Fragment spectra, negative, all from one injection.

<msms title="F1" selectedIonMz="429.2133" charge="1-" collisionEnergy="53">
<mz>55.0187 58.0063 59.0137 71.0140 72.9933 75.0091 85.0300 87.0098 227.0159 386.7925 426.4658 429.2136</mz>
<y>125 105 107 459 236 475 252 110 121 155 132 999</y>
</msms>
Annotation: Peaks explained: 75.0091 C2H3O3-, 71.0140 C3H3O2-. C21H33O9-; most likely C21H34O9 as [M-H]-. No structure assigned. (p = 0.86). Observed at 2.4 min.

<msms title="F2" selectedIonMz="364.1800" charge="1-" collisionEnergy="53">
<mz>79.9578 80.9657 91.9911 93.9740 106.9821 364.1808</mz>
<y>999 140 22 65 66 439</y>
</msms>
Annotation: Tentative composition C16H30NO6S-. (p = 0.60). Observed at 2.7 min.
Ranked candidates for C16H31NO6S [M-H]-: 10% O=C(O)CCCCCCCCCCCCC(=O)NCCS(=O)(=O)O (in silico); 90% other

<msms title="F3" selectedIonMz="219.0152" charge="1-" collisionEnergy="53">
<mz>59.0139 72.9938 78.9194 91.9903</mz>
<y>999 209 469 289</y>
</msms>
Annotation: Composition C7H7O8-; not identified further. Another ion of the same compound would help confirm this. (p = 0.96). Observed at 7.3 min.

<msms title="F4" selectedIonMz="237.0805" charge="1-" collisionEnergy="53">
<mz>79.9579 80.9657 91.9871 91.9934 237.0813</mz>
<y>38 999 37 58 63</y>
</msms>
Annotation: C9H17O5S-; most likely C9H18O5S as [M-H]-. No structure assigned. (p = 0.97). Observed at 2.6 min.
Ranked candidates for C9H18O5S [M-H]-: 12% CCCCCCOC(=O)CCS(=O)(=O)O (in silico); 88% other

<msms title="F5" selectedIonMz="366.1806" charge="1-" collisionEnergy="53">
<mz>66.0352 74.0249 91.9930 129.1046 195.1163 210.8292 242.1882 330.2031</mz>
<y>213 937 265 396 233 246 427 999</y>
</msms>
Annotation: Main product ions: 330.2031 C15H28N3O5-, 242.1882 C12H24N3O2-, 195.1163 C9H20ClO2-, 74.0249 C2H4NO2-. C15H29ClN3O5-; most likely C15H29N3O5 as [M+Cl]-. No structure assigned. (p = 0.95). Observed at 8.7 min.
Ranked candidates for C15H29N3O5 [M+Cl]-: 11% Val-Leu-Thr, CC(C)CC(NC(=O)C(N)C(C)C)C(=O)NC(C(=O)O)C(C)O; 9% Val-Ile-Thr, CCC(C)C(NC(=O)C(N)C(C)C)C(=O)NC(C(=O)O)C(C)O; 80% other

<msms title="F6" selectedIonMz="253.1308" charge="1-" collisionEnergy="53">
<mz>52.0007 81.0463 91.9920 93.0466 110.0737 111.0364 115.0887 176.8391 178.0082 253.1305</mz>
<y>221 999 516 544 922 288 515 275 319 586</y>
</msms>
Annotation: Fragments: 115.0887 C5H11N2O-, 93.0466 C5H5N2-, 81.0463 C4H5N2-. C11H17N4O3-; most likely C11H18N4O3 as [M-H]-. No structure assigned. (p = 0.96). Observed at 15.8 min.
Ranked candidates for C11H18N4O3 [M-H]-: 48% valylhistidine, CC(C)C(N)C(=O)NC(Cc1cnc[nH]1)C(=O)O; 52% other

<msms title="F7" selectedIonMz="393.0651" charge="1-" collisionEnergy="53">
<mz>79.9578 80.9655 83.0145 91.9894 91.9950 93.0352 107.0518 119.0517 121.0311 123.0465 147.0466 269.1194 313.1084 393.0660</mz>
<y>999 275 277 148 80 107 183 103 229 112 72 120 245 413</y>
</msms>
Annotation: C18H17O8S-; most likely C18H18O8S as [M-H]-. No structure assigned. (p = 0.98). Observed at 1.6 min.

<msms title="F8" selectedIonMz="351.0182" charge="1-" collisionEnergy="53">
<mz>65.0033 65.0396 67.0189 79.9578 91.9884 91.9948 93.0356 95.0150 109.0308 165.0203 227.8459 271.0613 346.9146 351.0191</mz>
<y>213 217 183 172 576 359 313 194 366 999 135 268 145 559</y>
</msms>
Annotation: Main product ions: 165.0203 C8H5O4-, 93.0356 C6H5O-. C15H11O8S-; most likely C15H12O8S as [M-H]-. No structure assigned. (p = 0.96). Observed at 2.4 min.

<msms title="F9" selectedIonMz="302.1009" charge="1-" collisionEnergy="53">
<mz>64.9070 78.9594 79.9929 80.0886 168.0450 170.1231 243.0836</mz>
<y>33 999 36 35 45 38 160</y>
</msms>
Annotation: C9H21NO8P-; most likely C7H18NO6P as [M+CH3COO]-. No structure assigned. Another ion of the same compound would help confirm this. (p = 0.93). Observed at 13.4 min.

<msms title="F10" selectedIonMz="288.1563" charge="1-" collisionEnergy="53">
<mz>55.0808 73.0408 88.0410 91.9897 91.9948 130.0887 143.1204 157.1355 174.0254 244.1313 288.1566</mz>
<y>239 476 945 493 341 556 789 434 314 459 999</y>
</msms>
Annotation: C12H22N3O5-; most likely C12H23N3O5 as [M-H]-. No structure assigned. (p = 0.94). Observed at 9.9 min.

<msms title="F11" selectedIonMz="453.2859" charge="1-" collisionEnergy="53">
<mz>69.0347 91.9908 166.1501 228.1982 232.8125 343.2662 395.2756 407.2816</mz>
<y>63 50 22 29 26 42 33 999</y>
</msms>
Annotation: Composition C25H41O7-; not identified further. (p = 0.99). Observed at 1.6 min.

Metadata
Mass spectrometer: Thermo Q Exactive Orbitrap
Run type: pooled QC
Sample: material: Duodenum; sample source: Quality Control; chromatography: HILIC; Merck SeQuant ZIC-HILIC (150 x 2.1 mm, 5 µm); treatment group: Quality Control
Dataset: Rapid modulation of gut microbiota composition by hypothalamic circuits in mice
